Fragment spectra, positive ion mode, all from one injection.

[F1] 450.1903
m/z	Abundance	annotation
99.0561	42.2	C4H7N2O+
127.0496	11.9	C5H7N2O2+
130.0504	68.5	C5H8NO3+
136.0394	8.5	C7H6NO2+
145.0617	100.0	C5H9N2O3+
153.0680	30.7
173.0985	8.4
177.0332	47.7
178.0177	16.6	C5H8NO4S+
179.0240	7.6
181.0602	29.9	C8H9N2O3+
195.0439	21.7
199.0712	37.1	C8H11N2O4+
231.0450	9.9
256.0911	15.4
257.0742	9.8
274.1087	7.4
288.0610	10.1
Interpretation: C18H32N3O8S+; most likely C18H31N3O8S as [M+H]+. No structure assigned. Likely class: Carboxylic acids and derivatives. (p = 0.98). It comes off at 170 s.

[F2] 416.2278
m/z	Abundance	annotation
99.0460	6.4
102.0919	5.1	C5H12NO+
115.0403	5.3
123.1172	20.3	C9H15+
159.0663	28.7	C7H11O4+
202.1070	22.5	C9H16NO4+
203.1119	4.1
216.1228	100.0	C10H18NO4+
217.1256	11.4
242.1379	6.4	C12H20NO4+
416.2235	8.4
Interpretation: C20H34NO8+; most likely C20H33NO8 as [M+H]+. No structure assigned. (p = 0.96). It comes off at 170 s.
Candidates for C20H33NO8 [M+H]+, with the chance of each: COC(=O)CCC(=O)OCCN1C(C)(C)CC(OC(=O)CCC(=O)O)CC1(C)C (in silico): 17% | not listed: 83%

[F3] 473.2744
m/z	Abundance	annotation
116.0711	11.4	C5H10NO2+
120.0821	10.3
213.1235	100.0	C10H17N2O3+
214.1238	6.9	C14H16NO+
215.1297	4.6
216.1197	4.7
233.1631	8.7
Interpretation: The ion is C25H37N4O5+. Likely class: Polypeptides. (p = 0.98). It comes off at 178 s.

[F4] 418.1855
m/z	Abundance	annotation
143.0499	9.0	C10H7O+
232.0607	8.2	C12H10NO4+
251.1438	15.4	C18H19O+
252.1440	4.7	C10H22NO6+
297.1486	100.0	C19H21O3+
298.1486	15.6
354.1685	29.4	C18H26O7+•
355.1716	5.2
372.1820	21.9	C21H26NO5+
400.1736	4.1
Interpretation: C22H28NO7+; most likely C22H27NO7 as [M+H]+. No structure assigned. (p = 0.92). It comes off at 236 s.

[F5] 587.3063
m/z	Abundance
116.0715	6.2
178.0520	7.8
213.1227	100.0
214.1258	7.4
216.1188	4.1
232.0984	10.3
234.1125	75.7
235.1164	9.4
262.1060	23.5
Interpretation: No annotation. It comes off at 242 s.

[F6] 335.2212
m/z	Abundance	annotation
105.0703	41.6	C8H9+
109.1027	26.7
119.0867	29.8	C9H11+
133.1010	68.9	C10H13+
145.1015	57.3	C11H13+
147.1173	100.0	C11H15+
149.1344	25.5
159.1174	93.0	C12H15+
161.1325	54.2	C12H17+
171.1157	38.8
173.1326	97.2	C13H17+
175.1457	26.0
185.1331	40.4	C14H17+
187.1485	69.9	C14H19+
197.1334	39.5
253.1937	43.3
271.2043	53.8
289.2157	98.5	C19H29O2+
Interpretation: C20H31O4+; most likely C20H30O4 as [M+H]+. No structure assigned. (p = 0.88). It comes off at 259 s.
Candidates for C20H30O4 [M+H]+, with the chance of each: C=CC1(C)CC(O)C2(CCC3C(C)(C(=O)O)CCCC3(C)C2=O)C1: 21% | Agathic acid, C=C1CCC2C(C)(C(=O)O)CCCC2(C)C1CCC(C)=CC(=O)O: 11% | not listed: 68%

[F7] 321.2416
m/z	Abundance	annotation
95.0867	36.4	C7H11+
107.0862	38.5	C8H11+
119.0878	35.1
133.1011	53.9	C10H13+
135.1162	36.0	C10H15+
145.1017	52.4	C11H13+
147.1171	95.5	C11H15+
149.1304	39.0
159.1175	48.8	C12H15+
161.1316	55.1
163.1471	37.6
173.1327	56.7	C13H17+
175.1481	47.7	C13H19+
177.1638	42.3	C13H21+
187.1481	73.1	C14H19+
189.1640	40.9	C14H21+
201.1629	53.7
275.2365	100.0	C19H31O+
Interpretation: The ion is C20H33O3+. (p = 1.00). It comes off at 265 s.

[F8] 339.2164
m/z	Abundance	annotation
121.1071	31.1
133.1023	68.2	C10H13+
135.1172	30.0	C10H15+
147.1162	100.0	C11H15+
149.1329	64.6	C11H17+
159.1179	50.0	C12H15+
161.1336	42.8	C12H17+
173.1327	38.2	C13H17+
175.1479	51.6	C13H19+
177.1651	36.3	C13H21+
189.1621	75.8
193.1235	98.5	C12H17O2+
229.1956	50.0	C17H25+
235.1674	48.3
257.1885	31.1
275.2025	33.2	C18H27O2+
275.2361	49.5
276.2377	34.4
Interpretation: The ion is C19H31O5+. (p = 0.99). It comes off at 277 s.

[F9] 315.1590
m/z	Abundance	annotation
157.0682	4.6
171.0800	6.2	C12H11O+
187.0758	100.0	C12H11O2+
188.0785	13.1
199.0756	15.3	C13H11O2+
213.0908	18.7	C14H13O2+
227.1437	5.1	C16H19O+
269.1526	5.1	C18H21O2+
315.1590	4.6	C19H23O4+ precursor
Interpretation: The ion is C19H23O4+. Likely class: Prenol lipids. (p = 1.00). It comes off at 278 s.

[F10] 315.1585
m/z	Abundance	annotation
157.0648	6.0	C11H9O+
171.0811	6.4	C12H11O+
187.0754	100.0	C12H11O2+
188.0794	11.9
199.0759	14.9	C13H11O2+
213.0911	23.2	C14H13O2+
227.1422	4.2	C16H19O+
Interpretation: The ion is C19H23O4+. Likely class: Prenol lipids. (p = 1.00). It comes off at 280 s.

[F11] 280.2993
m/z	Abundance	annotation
95.0870	8.1
96.0926	0.7
97.1028	1.2
109.1008	3.8	C8H13+
112.1132	3.2	C7H14N+
123.1177	0.7	C9H15+
126.1289	0.8	C8H16N+
154.1546	0.7
156.1751	11.3	C10H22N+
157.1780	1.3
170.1916	1.7	C11H24N+
171.1915	0.6
184.2078	0.7
196.2067	0.6	C13H26N+
224.2377	0.5	C15H30N+
280.2990	100.0	C19H38N+ precursor
Interpretation: The ion is C19H38N+. (p = 0.98). It comes off at 343 s.

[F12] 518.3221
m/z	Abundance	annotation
104.1079	11.2	C5H14NO+
109.1042	6.4
146.9825	6.8	C2H5NaO4P+
184.0727	100.0
251.1753	4.2
259.0941	4.4
313.2776	11.1	C22H35N+•
319.2259	6.7
459.2455	27.8
460.2500	9.0
Interpretation: The ion is C24H50NNaO7P+. Likely class: Glycerophospholipids. (p = 1.00). It comes off at 363 s.

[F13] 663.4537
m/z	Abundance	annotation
383.1381	10.0
439.2009	37.1
440.2066	14.6
495.2642	100.0	C30H40O4P+
496.2673	29.1
497.2711	5.7
551.3262	51.4
552.3311	16.8
607.3882	20.0
608.3899	7.2
663.4524	5.5	C42H64O4P+ precursor
Interpretation: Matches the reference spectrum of Tris(2,4-di-tert-butylphenyl)phosphate. Formula C42H63O4P, ion [M+H]+, structure CC(C)(C)c1ccc(OP(=O)(Oc2ccc(C(C)(C)C)cc2C(C)(C)C)Oc2ccc(C(C)(C)C)cc2C(C)(C)C)c(C(C)(C)C)c1. Class: Organic acids and derivatives / Organic phosphoric acids and derivatives. It comes off at 613 s.

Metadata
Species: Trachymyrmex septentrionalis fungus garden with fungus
Mass spectrometer: maXis
Run details: method: C18 reverse phase, ESI positive, maXis Q-TOF; extract: dichloromethane-methanol 2:1; material: fungus garden; strain: JKS1884
Title: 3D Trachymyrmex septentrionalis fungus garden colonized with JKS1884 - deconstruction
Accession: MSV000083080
